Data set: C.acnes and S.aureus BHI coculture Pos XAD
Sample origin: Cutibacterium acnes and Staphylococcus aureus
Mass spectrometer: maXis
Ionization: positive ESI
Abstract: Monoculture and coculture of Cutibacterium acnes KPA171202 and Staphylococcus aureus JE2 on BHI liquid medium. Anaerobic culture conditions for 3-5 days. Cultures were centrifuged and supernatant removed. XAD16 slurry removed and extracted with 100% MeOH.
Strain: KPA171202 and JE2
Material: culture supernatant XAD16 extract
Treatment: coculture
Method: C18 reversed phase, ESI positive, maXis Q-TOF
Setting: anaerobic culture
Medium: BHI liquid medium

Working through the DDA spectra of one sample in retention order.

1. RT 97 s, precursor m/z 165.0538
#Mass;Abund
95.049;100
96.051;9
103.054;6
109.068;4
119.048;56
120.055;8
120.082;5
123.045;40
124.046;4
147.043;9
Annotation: Ion formula C9H9O3+; adduct and structure open.

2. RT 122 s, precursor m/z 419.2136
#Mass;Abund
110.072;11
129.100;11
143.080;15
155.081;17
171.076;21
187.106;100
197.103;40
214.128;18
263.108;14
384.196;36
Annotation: No confident match or formula.

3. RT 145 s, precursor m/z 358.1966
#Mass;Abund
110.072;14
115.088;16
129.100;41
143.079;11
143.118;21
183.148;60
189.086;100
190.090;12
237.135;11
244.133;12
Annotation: Likely formula C16H27N3O6 ([M+H]+, ion C16H28N3O6+).

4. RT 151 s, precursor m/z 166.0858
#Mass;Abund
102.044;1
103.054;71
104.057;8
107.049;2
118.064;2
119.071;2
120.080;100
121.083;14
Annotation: Ion formula C9H12NO2+; adduct and structure open.

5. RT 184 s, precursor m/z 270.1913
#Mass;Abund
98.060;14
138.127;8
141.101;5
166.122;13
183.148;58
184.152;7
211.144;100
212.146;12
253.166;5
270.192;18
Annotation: Likely formula C12H23N5O2 ([M+H]+, ion C12H24N5O2+).
Chance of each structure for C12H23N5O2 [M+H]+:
- 44% cyclo(L-Leu-Arg), CC(C)CC1NC(=O)C(CCCNC(=N)N)NC1=O
- 7% CCC(C)C1NC(=O)C(CCCNC(=N)N)NC1=O (in silico)
- 49% other

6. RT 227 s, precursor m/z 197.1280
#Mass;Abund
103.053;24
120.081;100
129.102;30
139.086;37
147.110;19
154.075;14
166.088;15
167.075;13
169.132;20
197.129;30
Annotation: Ion formula C10H17N2O2+; adduct and structure open.

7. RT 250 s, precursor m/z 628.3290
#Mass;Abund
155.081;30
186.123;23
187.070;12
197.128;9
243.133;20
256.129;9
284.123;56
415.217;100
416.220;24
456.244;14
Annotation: Likely formula C27H45N7O10 ([M+H]+, ion C27H46N7O10+).
Chance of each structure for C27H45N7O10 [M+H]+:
- 8% CCC(C)C(NC(=O)C(CCC(=O)O)NC(=O)CNC(=O)C1CCCN1C(=O)C(NC(=O)C(N)CC(N)=O)C(C)C)C(=O)O (in silico)
- 3% CC(C)CC(NC(=O)C(CCC(=O)O)NC(=O)CNC(=O)C1CCCN1C(=O)C(NC(=O)C(N)CC(N)=O)C(C)C)C(=O)O (in silico)
- 89% other

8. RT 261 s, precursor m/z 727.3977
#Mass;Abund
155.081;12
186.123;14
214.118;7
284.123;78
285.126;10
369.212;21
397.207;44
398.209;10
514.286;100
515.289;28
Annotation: Likely formula C32H54N8O11 ([M+H]+, ion C32H55N8O11+).
Chance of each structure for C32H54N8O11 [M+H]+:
- 8% CCC(C)C(NC(=O)C(CCC(=O)O)NC(=O)CNC(=O)C1CCCN1C(=O)C(NC(=O)C(N)CC(N)=O)C(C)C)C(=O)NC(C(=O)O)C(C)C (in silico)
- 3% CC(C)CC(NC(=O)C(CCC(=O)O)NC(=O)CNC(=O)C1CCCN1C(=O)C(NC(=O)C(N)CC(N)=O)C(C)C)C(=O)NC(C(=O)O)C(C)C (in silico)
- 89% other

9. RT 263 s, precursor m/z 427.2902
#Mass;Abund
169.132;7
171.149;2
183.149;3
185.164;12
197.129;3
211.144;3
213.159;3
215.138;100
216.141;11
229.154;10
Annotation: Likely formula C21H38N4O5 ([M+H]+, ion C21H39N4O5+).
Chance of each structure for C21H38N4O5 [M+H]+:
- 30% CC(C)CC(NC(=O)C(N)C(C)C)C(=O)N1CCCC1C(=O)NC(C(=O)O)C(C)C
- 6% CCC(C)C(NC(=O)C(N)C(C)C)C(=O)N1CCCC1C(=O)NC(C(=O)O)C(C)C (in silico)
- 3% CC(C)CC(N)C(=O)NC(C(=O)N1CCCC1C(=O)NC(C(=O)O)C(C)C)C(C)C (in silico)
- 3% CCC(C)C(N)C(=O)NC(C(=O)N1CCCC1C(=O)NC(C(=O)O)C(C)C)C(C)C (in silico)
- 58% other

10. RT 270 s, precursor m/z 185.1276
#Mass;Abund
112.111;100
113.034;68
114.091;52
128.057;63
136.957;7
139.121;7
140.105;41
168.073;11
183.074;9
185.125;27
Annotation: Likely formula C9H16N2O2 ([M+H]+, ion C9H17N2O2+).
Chance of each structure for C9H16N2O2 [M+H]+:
- 19% 3-methyl-6-(2-methylpropyl)piperazine-2,5-dione, CC(C)CC1NC(=O)C(C)NC1=O
- 9% 3-[(2S)-Butan-2-yl]-6-methylpiperazine-2,5-dione, CCC(C)C1NC(=O)C(C)NC1=O
- 72% other

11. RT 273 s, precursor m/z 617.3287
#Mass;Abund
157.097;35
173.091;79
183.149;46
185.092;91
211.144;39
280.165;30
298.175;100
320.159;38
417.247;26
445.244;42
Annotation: Ion formula C30H45N6O8+; adduct and structure open. Likely class: Polypeptides.

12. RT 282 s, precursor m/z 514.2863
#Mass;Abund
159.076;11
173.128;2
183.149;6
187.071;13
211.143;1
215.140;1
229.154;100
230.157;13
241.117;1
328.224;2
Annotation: Ion formula C23H40N5O8+; adduct and structure open.

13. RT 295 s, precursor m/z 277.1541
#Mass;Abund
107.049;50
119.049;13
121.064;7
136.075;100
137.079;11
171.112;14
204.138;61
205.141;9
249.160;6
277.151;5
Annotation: Tentative: Cyclo(Tyr-Leu) (C15H20N2O3, [M+H]+), CC(C)CC1NC(=O)C(Cc2ccc(O)cc2)NC1=O, or a close isomer.

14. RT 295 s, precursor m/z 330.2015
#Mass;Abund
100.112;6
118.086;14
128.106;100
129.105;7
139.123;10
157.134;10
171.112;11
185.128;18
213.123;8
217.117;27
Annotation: Likely formula C15H27N3O5 ([M+H]+, ion C15H28N3O5+).

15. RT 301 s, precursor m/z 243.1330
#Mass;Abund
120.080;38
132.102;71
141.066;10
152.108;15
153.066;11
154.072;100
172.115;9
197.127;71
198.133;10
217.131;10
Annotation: Likely formula C11H18N2O4 ([M+H]+, ion C11H19N2O4+).
Chance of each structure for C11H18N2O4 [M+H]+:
- 9% Pyroglutamylleucine, CC(C)CC(NC(=O)C1CCC(=O)N1)C(=O)O
- 4% PyroglutamylIsoleucine, CCC(C)C(NC(=O)C1CCC(=O)N1)C(=O)O
- 87% other

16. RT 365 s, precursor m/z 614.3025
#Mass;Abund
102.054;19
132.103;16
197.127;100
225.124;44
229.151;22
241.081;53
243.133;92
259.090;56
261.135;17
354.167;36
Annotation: Ion formula C27H44N5O11+; adduct and structure open.

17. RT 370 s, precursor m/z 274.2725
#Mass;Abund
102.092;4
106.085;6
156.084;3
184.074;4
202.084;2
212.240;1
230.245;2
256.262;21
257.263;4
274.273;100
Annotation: Ion formula C16H36NO2+; adduct and structure open.

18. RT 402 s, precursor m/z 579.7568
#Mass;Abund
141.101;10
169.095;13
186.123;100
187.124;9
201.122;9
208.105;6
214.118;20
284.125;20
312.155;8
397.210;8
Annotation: Unassigned.

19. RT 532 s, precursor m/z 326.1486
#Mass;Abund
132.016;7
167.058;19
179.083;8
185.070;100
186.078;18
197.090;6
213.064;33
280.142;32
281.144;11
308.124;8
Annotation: Likely formula C18H19N3O3 ([M+H]+, ion C18H20N3O3+).
Chance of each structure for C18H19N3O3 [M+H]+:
- 51% CC(C)CC(NC(=O)c1cc2c(cn1)[nH]c1ccccc12)C(=O)O
- 7% CCC(C)C(NC(=O)c1cc2c(cn1)[nH]c1ccccc12)C(=O)O
- 42% other

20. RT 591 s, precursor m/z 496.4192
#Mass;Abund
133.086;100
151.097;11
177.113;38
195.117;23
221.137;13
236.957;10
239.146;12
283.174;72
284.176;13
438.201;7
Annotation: Ion formula C26H58NO7+; adduct and structure open.

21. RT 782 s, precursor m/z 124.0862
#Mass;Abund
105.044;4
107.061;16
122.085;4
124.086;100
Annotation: Likely formula C6H9N3 ([M+H]+, ion C6H10N3+).
Chance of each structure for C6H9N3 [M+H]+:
- 30% benzene-1,3,5-triamine, Nc1cc(N)cc(N)c1
- 11% benzene-1,2,4-triamine, Nc1ccc(N)c(N)c1
- 59% other
